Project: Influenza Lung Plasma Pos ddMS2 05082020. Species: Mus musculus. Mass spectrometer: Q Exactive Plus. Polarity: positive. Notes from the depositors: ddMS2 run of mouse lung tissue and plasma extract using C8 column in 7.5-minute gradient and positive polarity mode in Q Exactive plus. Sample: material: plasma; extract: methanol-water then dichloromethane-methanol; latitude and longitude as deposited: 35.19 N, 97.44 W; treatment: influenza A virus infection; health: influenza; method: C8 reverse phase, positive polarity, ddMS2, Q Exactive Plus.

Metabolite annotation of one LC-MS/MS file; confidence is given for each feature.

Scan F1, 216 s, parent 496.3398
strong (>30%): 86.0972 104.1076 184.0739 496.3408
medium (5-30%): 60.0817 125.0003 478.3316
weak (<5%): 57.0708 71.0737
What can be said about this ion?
Fragments are those of a lysophosphatidylcholine. Mass fits LPC 16:0, C24H50NO7P, as [M+H]+. The spectrum gives chain length, not branching or attachment site.
Peaks: 496.3408: precursor; 478.3316: C24H49NO6P+ (loss of H2O); 184.0739: C5H15NO4P+; 125.0003: C2H6O4P+; 104.1076: C5H14NO+; 86.0972: C5H12N+; 60.0817: C3H10N+

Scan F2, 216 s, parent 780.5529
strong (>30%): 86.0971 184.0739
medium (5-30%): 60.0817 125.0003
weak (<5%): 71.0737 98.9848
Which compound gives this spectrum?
Lipid: PC 36:5 (C44H78NO8P, [M+H]+). Sum composition; the individual chains are not resolved.
Peaks: 184.0739: C5H15NO4P+; 125.0003: C2H6O4P+; 86.0971: C5H12N+; 60.0817: C3H10N+

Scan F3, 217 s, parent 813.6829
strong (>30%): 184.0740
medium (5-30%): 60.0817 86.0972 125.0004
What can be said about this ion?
SM 42:2;O2, C47H93N2O6P, [M+H]+; sphingomyelin by its class-specific fragments.
Peaks: 184.0740: C5H15NO4P+; 125.0004: C2H6O4P+; 86.0972: C5H12N+; 60.0817: C3H10N+

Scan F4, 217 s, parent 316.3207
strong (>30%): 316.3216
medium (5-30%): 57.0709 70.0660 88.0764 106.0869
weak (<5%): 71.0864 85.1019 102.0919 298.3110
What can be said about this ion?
Composition C19H42NO2+; not identified further.
Peaks: 316.3216: precursor; 298.3110: C19H40NO+ (loss of H2O); 85.1019: C6H13+; 71.0864: C5H11+; 57.0709: C4H9+

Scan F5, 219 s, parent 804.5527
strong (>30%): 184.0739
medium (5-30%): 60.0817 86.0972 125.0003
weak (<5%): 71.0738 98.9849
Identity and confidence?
[M+H]+ of PC 38:7, C46H78NO8P (rule-based lipid annotation).
Peaks: 184.0739: C5H15NO4P+; 125.0003: C2H6O4P+; 86.0972: C5H12N+; 60.0817: C3H10N+

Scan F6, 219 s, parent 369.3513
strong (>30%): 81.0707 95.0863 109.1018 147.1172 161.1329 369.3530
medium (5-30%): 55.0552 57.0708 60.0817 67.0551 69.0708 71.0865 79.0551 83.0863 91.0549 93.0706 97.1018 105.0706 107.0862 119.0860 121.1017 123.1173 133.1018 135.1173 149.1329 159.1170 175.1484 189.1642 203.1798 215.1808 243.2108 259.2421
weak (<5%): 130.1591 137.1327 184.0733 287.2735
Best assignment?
Composition C27H45+; not identified further. Likely class: Steroids and steroid derivatives.
Peaks: 369.3530: precursor; 215.1808: C16H23+ (loss of C11H22); 203.1798: C15H23+ (loss of C12H22); 189.1642: C14H21+ (loss of C13H24); 175.1484: C13H19+ (loss of C14H26); 161.1329: C12H17+; 159.1170: C12H15+; 149.1329: C11H17+; 147.1172: C11H15+; 137.1327: C10H17+; 135.1173: C10H15+; 133.1018: C10H13+; 123.1173: C9H15+; 121.1017: C9H13+; 119.0860: C9H11+; 109.1018: C8H13+; 107.0862: C8H11+; 105.0706: C8H9+; 97.1018: C7H13+; 95.0863: C7H11+; 93.0706: C7H9+; 91.0549: C7H7+; 83.0863: C6H11+; 81.0707: C6H9+; 79.0551: C6H7+; 71.0865: C5H11+; 69.0708: C5H9+; 67.0551: C5H7+; 57.0708: C4H9+; 55.0552: C4H7+
Structure candidates, most likely first: 0.18 Cholestan-3-One, CC(C)CCCC(C)C1CCC2C3CCC4CC(=O)CCC4(C)C3CCC12C as [M+H-H2O]+; 0.07 5-beta-cholestan-3-beta,6-beta-diol, CC(C)CCCC(C)C1CCC2C3CC(O)C4CC(O)CCC4(C)C3CCC12C as [M+H-2H2O]+; 0.06 5beta-cholestane-3alpha,7alpha-diol, CC(C)CCCC(C)C1CCC2C3C(O)CC4CC(O)CCC4(C)C3CCC12C as [M+H-2H2O]+; 0.06 5alpha-Hydroxycholesterol, CC(C)CCCC(C)C1CCC2C3CCC4(O)CC(O)CCC4(C)C3CCC12C as [M+H-2H2O]+; 0.05 CC(C)CCCC(C)C1CCC2C3CCC4CC(O)CC(O)C4(C)C3CCC12C as [M+H-2H2O]+; 0.58 something else

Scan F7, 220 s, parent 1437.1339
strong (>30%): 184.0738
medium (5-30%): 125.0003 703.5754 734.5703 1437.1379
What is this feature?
Unassigned.

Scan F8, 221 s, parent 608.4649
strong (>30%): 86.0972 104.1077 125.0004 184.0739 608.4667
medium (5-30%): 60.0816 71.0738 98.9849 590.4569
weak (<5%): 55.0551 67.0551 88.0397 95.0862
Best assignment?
LPC 24:0, C32H66NO7P, [M+H]+; lysophosphatidylcholine by its class-specific fragments. The spectrum gives chain length, not branching or attachment site.
Peaks: 608.4667: precursor; 590.4569: C32H65NO6P+ (loss of H2O); 184.0739: C5H15NO4P+; 125.0004: C2H6O4P+; 104.1077: C5H14NO+; 98.9849: H4O4P+; 95.0862: C7H11+; 86.0972: C5H12N+; 60.0816: C3H10N+; 55.0551: C4H7+

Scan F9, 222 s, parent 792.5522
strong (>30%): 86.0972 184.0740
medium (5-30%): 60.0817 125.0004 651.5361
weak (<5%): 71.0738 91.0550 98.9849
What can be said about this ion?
Composition C45H79NO8P+; not identified further. Likely class: Glycerophospholipids.
Peaks: 184.0740: C5H15NO4P+; 125.0004: C2H6O4P+; 86.0972: C5H12N+; 60.0817: C3H10N+

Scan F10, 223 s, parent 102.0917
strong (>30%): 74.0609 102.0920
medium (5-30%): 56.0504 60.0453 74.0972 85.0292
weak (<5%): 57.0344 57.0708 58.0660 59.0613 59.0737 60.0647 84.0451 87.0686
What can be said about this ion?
Composition C5H12NO+; not identified further. Likely class: Carboxylic acids and derivatives.
Peaks: 102.0920: precursor; 74.0972: C4H12N+ (loss of CO); 74.0609: C3H8NO+ (loss of C2H4); 60.0453: C2H6NO+ (loss of C3H6); 58.0660: C3H8N+ (loss of C2H4O); 57.0708: C4H9+ (loss of CH3NO); 56.0504: C3H6N+ (loss of C2H6O)

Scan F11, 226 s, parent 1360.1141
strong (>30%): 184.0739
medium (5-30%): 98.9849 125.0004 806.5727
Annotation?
No annotation.

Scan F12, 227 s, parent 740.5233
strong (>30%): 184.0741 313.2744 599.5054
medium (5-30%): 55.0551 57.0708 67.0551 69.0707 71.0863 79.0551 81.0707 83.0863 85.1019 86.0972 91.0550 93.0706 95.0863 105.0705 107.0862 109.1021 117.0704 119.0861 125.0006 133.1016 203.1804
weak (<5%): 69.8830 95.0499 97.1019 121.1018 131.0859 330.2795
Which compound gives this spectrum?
Composition C41H75NO8P+; not identified further. Likely class: Glycerophospholipids.
Peaks: 599.5054: C39H67O4+ (loss of C2H8NO4P); 313.2744: C19H37O3+; 203.1804: C15H23+; 184.0741: C5H15NO4P+; 133.1016: C10H13+; 131.0859: C10H11+; 125.0006: C2H6O4P+; 119.0861: C9H11+; 117.0704: C9H9+; 109.1021: C8H13+; 107.0862: C8H11+; 105.0705: C8H9+; 95.0863: C7H11+; 93.0706: C7H9+; 91.0550: C7H7+; 86.0972: C5H12N+; 85.1019: C6H13+; 83.0863: C6H11+; 81.0707: C6H9+; 79.0551: C6H7+; 71.0863: C5H11+; 69.0707: C5H9+; 67.0551: C5H7+; 57.0708: C4H9+; 55.0551: C4H7+

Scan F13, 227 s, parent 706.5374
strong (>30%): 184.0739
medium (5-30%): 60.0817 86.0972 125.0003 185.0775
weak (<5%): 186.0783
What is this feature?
Fragments are those of a phosphatidylcholine. Mass fits PC 30:0, C38H76NO8P, as [M+H]+.
Peaks: 184.0739: C5H15NO4P+; 125.0003: C2H6O4P+; 86.0972: C5H12N+; 60.0817: C3H10N+

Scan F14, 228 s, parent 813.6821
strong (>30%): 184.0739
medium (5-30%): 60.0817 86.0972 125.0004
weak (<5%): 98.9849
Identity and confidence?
Level 3: SM 42:2;O2 | C47H93N2O6P | [M+H]+. Only the total of carbons and double bonds is known.
Peaks: 184.0739: C5H15NO4P+; 125.0004: C2H6O4P+; 86.0972: C5H12N+; 60.0817: C3H10N+

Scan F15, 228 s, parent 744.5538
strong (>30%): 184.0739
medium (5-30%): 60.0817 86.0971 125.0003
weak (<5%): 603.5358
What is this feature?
Composition C41H79NO8P+; not identified further. Likely class: Glycerophospholipids.
Peaks: 603.5358: C39H71O4+ (loss of C2H8NO4P); 184.0739: C5H15NO4P+; 125.0003: C2H6O4P+; 86.0971: C5H12N+; 60.0817: C3H10N+

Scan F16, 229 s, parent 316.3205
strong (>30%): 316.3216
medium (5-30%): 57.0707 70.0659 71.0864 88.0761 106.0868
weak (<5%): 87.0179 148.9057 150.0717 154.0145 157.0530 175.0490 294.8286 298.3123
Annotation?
Composition C19H42NO2+; not identified further.
Peaks: 316.3216: precursor; 298.3123: C19H40NO+ (loss of H2O); 71.0864: C5H11+; 57.0707: C4H9+

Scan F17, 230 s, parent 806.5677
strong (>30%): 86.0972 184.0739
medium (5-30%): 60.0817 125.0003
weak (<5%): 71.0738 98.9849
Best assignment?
Lipid: PC 38:6 (C46H80NO8P, [M+H]+). Sum composition; the individual chains are not resolved. May be an in-source fragment of F11.
Peaks: 184.0739: C5H15NO4P+; 125.0003: C2H6O4P+; 86.0972: C5H12N+; 60.0817: C3H10N+

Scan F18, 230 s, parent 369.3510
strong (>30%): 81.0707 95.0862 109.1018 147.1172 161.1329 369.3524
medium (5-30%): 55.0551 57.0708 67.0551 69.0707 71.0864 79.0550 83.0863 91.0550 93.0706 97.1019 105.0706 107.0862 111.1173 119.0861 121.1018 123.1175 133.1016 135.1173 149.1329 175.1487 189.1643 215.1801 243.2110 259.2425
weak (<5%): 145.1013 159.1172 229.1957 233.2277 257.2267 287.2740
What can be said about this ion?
Composition C27H45+; not identified further. Likely class: Steroids and steroid derivatives.
Peaks: 369.3524: precursor; 287.2740: C21H35+ (loss of C6H10); 259.2425: C19H31+ (loss of C8H14); 233.2277: C17H29+ (loss of C10H16); 229.1957: C17H25+ (loss of C10H20); 215.1801: C16H23+ (loss of C11H22); 189.1643: C14H21+ (loss of C13H24); 175.1487: C13H19+ (loss of C14H26); 161.1329: C12H17+; 159.1172: C12H15+; 149.1329: C11H17+; 147.1172: C11H15+; 145.1013: C11H13+; 135.1173: C10H15+; 133.1016: C10H13+; 123.1175: C9H15+; 121.1018: C9H13+; 119.0861: C9H11+; 111.1173: C8H15+; 109.1018: C8H13+; 107.0862: C8H11+; 105.0706: C8H9+; 97.1019: C7H13+; 95.0862: C7H11+; 93.0706: C7H9+; 91.0550: C7H7+; 83.0863: C6H11+; 81.0707: C6H9+; 79.0550: C6H7+; 71.0864: C5H11+; 69.0707: C5H9+; 67.0551: C5H7+; 57.0708: C4H9+; 55.0551: C4H7+
